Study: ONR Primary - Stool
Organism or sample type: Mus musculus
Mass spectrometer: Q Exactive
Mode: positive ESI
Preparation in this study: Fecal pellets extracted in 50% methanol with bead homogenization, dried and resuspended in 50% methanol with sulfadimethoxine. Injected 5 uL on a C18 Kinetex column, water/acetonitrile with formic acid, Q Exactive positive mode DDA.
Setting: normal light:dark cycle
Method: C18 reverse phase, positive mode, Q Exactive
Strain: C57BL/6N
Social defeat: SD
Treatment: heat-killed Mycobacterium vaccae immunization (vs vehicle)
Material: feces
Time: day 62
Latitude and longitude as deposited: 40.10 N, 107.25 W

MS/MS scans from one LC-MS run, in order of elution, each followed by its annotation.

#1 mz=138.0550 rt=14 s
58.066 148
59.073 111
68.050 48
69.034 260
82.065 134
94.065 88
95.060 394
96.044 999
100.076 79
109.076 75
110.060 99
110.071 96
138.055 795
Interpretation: Composition C7H8NO2+; not identified further.

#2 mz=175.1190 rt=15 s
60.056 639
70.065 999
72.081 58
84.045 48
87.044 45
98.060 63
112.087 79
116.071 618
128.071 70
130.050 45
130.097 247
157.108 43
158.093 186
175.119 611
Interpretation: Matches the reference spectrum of Arginine. Formula C6H14N4O2, ion [M+H]+, structure N=C(N)NCCCC(N)C(=O)O. Compound class: Organic acids and derivatives / Carboxylic acids and derivatives.

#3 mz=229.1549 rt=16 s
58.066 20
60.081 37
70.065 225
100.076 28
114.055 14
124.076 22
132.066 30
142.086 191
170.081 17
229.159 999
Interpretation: Unknown.

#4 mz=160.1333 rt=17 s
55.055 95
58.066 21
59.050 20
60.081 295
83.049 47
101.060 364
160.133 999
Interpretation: Main product ions: 101.060 C5H9O2+, 60.081 C3H10N+, 55.055 C4H7+. Composition C8H18NO2+; not identified further.

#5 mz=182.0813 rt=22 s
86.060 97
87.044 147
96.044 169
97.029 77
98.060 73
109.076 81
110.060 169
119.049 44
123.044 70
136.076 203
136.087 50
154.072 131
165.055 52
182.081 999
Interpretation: Composition C9H12NO3+; not identified further.

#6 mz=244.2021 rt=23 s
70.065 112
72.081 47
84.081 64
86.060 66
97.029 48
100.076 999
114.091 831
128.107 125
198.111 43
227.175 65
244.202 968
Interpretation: Main product ions: 128.107 C7H14NO+, 114.091 C6H12NO+, 100.076 C5H10NO+. Composition C12H26N3O2+; not identified further.

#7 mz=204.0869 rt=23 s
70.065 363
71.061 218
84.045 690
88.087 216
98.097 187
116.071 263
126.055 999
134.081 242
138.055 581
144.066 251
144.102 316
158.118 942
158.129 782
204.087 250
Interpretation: Assigned ions: 138.055 C7H8NO2+, 126.055 C6H8NO2+, 84.045 C4H6NO+. Composition C8H14NO5+; not identified further.
Chance of each structure: 0.30 N-acetylglucosamine, CC(=O)NC1C(O)OC(CO)C(O)C1O as [M+H-H2O]+; 0.04 CC1=NC2C(O1)OC(CO)C(O)C2O as [M+H]+; 0.04 CC(=O)NC1C2OCC(O2)C(O)C1O as [M+H]+; 0.62 not listed

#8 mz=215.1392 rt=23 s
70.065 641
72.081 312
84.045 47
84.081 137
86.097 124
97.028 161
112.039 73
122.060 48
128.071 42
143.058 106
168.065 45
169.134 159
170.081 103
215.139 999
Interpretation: Main product ions: 169.134 C9H17N2O+, 97.028 C5H5O2+, 86.097 C5H12N+, 84.081 C5H10N+, 72.081 C4H10N+, 70.065 C4H8N+. Likely formula C10H18N2O3 ([M+H]+, ion C10H19N2O3+). Class: Carboxylic acids and derivatives.
Chance of each structure for C10H18N2O3 [M+H]+: 0.31 H-Pro-Val-OH, CC(C)C(NC(=O)C1CCCN1)C(=O)O; 0.69 not listed

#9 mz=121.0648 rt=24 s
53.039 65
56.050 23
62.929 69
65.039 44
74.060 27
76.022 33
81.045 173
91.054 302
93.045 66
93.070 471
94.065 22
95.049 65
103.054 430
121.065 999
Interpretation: Assigned ions: 103.054 C8H7+, 93.070 C7H9+. Composition C8H9O+; not identified further.

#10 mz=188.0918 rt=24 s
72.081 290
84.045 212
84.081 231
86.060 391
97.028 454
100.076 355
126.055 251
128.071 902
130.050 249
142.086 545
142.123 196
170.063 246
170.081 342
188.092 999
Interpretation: Composition C8H14NO4+; not identified further. May be an in-source fragment.

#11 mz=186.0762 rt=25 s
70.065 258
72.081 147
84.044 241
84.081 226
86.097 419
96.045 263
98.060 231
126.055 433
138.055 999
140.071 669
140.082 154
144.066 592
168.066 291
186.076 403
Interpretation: Main product ions: 144.066 C6H10NO3+, 140.071 C7H10NO2+, 138.055 C7H8NO2+, 126.055 C6H8NO2+. Composition C8H12NO4+; not identified further.

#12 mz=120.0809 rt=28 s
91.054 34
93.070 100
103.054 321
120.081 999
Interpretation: Composition C8H10N+; not identified further.

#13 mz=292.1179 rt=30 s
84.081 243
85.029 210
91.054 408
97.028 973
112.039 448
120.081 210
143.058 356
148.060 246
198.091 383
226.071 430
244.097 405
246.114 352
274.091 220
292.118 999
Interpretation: Tentative composition C15H18NO5+. May be an in-source fragment.

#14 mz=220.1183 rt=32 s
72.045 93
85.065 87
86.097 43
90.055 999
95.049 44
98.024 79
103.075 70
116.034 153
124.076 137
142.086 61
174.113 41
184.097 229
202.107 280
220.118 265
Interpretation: [M+H]+ of pantothenic acid (C9H17NO5); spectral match. C(O)(C(=O)NCCC(=O)O)C(C)(C)CO. Compound class: Organooxygen compounds.

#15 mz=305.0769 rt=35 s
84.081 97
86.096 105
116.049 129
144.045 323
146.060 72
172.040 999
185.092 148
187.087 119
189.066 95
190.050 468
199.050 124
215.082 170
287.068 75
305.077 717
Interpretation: Fragments: 190.050 C10H8NO3+, 172.040 C10H6NO2+, 144.045 C9H6NO+. Likely formula C14H12N2O6 ([M+H]+, ion C14H13N2O6+). Class: Carboxylic acids and derivatives.
Chance of each structure for C14H12N2O6 [M+H]+: 0.18 2-(2-oxo-1,2-dihydroquinoline-4-carboxamido)succinic acid, O=C(O)CC(NC(=O)c1cc(O)nc2ccccc12)C(=O)O; 0.82 not listed

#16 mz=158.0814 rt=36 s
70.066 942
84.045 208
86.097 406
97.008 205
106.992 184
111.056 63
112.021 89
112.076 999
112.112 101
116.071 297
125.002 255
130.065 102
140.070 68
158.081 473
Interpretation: Composition C7H12NO3+; not identified further.
Chance of each structure: 0.10 2-(ethylamino)pentanedioic acid, CCNC(CCC(=O)O)C(=O)O as [M+H-H2O]+; 0.06 1-ethyl-5-oxopyrrolidine-2-carboxylic acid, CCN1C(=O)CCC1C(=O)O as [M+H]+; 0.84 not listed

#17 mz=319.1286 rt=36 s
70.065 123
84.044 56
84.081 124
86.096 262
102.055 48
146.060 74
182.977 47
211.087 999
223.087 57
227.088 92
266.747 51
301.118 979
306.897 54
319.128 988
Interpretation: Fragments: 301.118 C16H17N2O4+, 211.087 C13H11N2O+, 86.096 C5H12N+. Likely formula C16H18N2O5 ([M+H]+, ion C16H19N2O5+).
Chance of each structure for C16H18N2O5 [M+H]+: 0.11 1-(9H-pyrido[3,4-b]indol-1-yl)pentane-1,2,3,4,5-pentol, OCC(O)C(O)C(O)C(O)c1nccc2c1[nH]c1ccccc12 (in silico); 0.06 OCc1cc2c([nH]c3ccccc32)c(C(O)C(O)C(O)CO)n1; 0.04 1-(1H-perimidin-2-yl)pentane-1,2,3,4,5-pentol, OCC(O)C(O)C(O)C(O)C1=Nc2cccc3cccc(c23)N1; 0.79 not listed

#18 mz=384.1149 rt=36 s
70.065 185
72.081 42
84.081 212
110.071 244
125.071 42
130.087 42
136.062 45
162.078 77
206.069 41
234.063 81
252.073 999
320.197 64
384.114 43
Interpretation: Best structure, with high confidence: S-N6-succinyladenosine, O=C(O)CC(Nc1ncnc2c1ncn2C1OC(CO)C(O)C1O)C(=O)O (C14H17N5O8, [M+H]+). Class: Purine nucleosides.
Chance of each structure for C14H17N5O8 [M+H]+: 0.91 S-N6-succinyladenosine, O=C(O)CC(Nc1ncnc2c1ncn2C1OC(CO)C(O)C1O)C(=O)O; 0.09 not listed

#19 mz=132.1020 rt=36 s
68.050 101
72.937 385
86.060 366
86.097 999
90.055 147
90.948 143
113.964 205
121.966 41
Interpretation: Composition C6H14NO2+; not identified further. Class: Carboxylic acids and derivatives. May be an in-source fragment.

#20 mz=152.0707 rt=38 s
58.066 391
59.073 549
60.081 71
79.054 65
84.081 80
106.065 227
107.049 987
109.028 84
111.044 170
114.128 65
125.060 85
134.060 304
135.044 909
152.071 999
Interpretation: Composition C8H10NO2+; not identified further. Class: Phenols.

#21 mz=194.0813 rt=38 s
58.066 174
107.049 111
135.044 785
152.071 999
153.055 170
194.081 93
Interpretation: Composition C10H12NO3+; not identified further.

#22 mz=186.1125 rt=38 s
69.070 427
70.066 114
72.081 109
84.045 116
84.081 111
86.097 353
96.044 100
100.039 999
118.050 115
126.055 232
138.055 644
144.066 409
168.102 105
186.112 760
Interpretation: Fragments: 138.055 C7H8NO2+, 100.039 C4H6NO2+. Composition C9H16NO3+; not identified further.

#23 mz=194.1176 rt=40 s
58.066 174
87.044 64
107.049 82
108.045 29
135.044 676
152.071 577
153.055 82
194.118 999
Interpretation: Peaks explained: 152.071 C8H10NO2+, 135.044 C8H7O2+. Composition C11H16NO2+; not identified further.

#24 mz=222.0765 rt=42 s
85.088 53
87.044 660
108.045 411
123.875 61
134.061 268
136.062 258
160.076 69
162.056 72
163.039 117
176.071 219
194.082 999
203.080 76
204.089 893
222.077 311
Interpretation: Main product ions: 194.082 C10H12NO3+, 176.071 C10H10NO2+, 163.039 C9H7O3+, 134.061 C8H8NO+, 108.045 C6H6NO+, 87.044 C4H7O2+. Composition C11H12NO4+; not identified further.

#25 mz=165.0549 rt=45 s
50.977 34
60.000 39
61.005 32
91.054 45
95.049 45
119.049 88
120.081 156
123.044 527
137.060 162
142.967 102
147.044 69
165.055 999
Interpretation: Main product ions: 137.060 C8H9O2+, 123.044 C7H7O2+. Level 4: C9H9O3+.

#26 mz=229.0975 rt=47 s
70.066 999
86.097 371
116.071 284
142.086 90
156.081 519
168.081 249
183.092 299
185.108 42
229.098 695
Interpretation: Fragments: 185.108 C12H13N2+, 183.092 C12H11N2+, 168.081 C12H10N+, 156.081 C11H10N+, 70.066 C4H8N+. Composition C13H13N2O2+; not identified further.
Chance of each structure for C13H12N2O2 [M+H]+: 0.24 1,2,3,4-tetrahydroazepino[4,5-b]indole-2-carboxylic acid, O=C(O)C1CC2=c3ccccc3=NC2=CCN1; 0.18 CC1=NC(C(=O)O)Cc2c1[nH]c1ccccc21; 0.11 1,4,10,10a-tetrahydrophenazine-1-carboxylic acid, O=C(O)C1C=CCC2=Nc3ccccc3NC21; 0.04 1,2,5,6-tetrahydroazepino[4,5-b]indole-5-carboxylic acid, O=C(O)C1C=NCCc2c1[nH]c1ccccc21; 0.43 not listed

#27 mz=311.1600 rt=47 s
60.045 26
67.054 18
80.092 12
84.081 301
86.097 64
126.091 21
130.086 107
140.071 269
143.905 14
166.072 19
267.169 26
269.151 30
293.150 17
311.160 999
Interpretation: Likely formula C15H22N2O5 ([M+H]+, ion C15H23N2O5+). Class: Carboxylic acids and derivatives.
Chance of each structure for C15H22N2O5 [M+H]+: 0.07 COc1cn(CCCCC(NC(C)=O)C(=O)O)c(C)cc1=O (in silico); 0.03 CCc1c(O)c(=O)ccn1CCCCC(NC(C)=O)C(=O)O (in silico); 0.90 not listed

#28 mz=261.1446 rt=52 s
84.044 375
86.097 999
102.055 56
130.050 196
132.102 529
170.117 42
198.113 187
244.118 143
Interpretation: [M+H]+, C11H20N2O5, CC(C)CC(N=C(O)CCC(N)C(=O)O)C(=O)O, gamma-Glutamylleucine [level 2] A positional isomer or stereoisomer could give the same spectrum.

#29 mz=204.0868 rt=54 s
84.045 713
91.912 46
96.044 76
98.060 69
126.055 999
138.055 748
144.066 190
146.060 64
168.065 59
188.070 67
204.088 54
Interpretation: Fragments: 144.066 C6H10NO3+, 138.055 C7H8NO2+, 126.055 C6H8NO2+, 98.060 C5H8NO+, 96.044 C5H6NO+, 84.045 C4H6NO+. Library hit: N-acetylglucosamine; C8H15NO6; [M+H-H2O]+; O=C(C)NC1C(O)OC(CO)C(O)C1O. Compound class: Organooxygen compounds.

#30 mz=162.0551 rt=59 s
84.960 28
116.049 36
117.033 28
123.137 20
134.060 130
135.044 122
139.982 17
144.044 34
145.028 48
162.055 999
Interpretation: Composition C9H8NO2+; not identified further.

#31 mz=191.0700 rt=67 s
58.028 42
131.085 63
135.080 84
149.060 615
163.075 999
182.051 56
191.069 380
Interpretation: Fragments: 163.075 C10H11O2+, 149.060 C9H9O2+. Composition C11H11O3+; not identified further.

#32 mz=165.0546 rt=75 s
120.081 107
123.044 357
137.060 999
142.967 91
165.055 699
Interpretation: Precursor ion composition C9H9O3+; no structure assigned.

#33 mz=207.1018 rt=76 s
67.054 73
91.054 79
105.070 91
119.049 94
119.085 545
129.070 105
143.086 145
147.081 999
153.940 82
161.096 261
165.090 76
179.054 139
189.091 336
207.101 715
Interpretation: Composition C12H15O3+; not identified further.
